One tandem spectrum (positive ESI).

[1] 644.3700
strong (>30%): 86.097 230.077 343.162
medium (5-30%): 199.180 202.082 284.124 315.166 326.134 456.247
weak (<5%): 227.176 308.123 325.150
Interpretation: No confident match or formula. It comes off at 2.6 min.

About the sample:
Organisms in the study include: Pseudomonas, Bacillus
Instrument: Q Exactive
Strain: 1606
Time: 72 hours
Project: Pseud Bac timecourse
MassIVE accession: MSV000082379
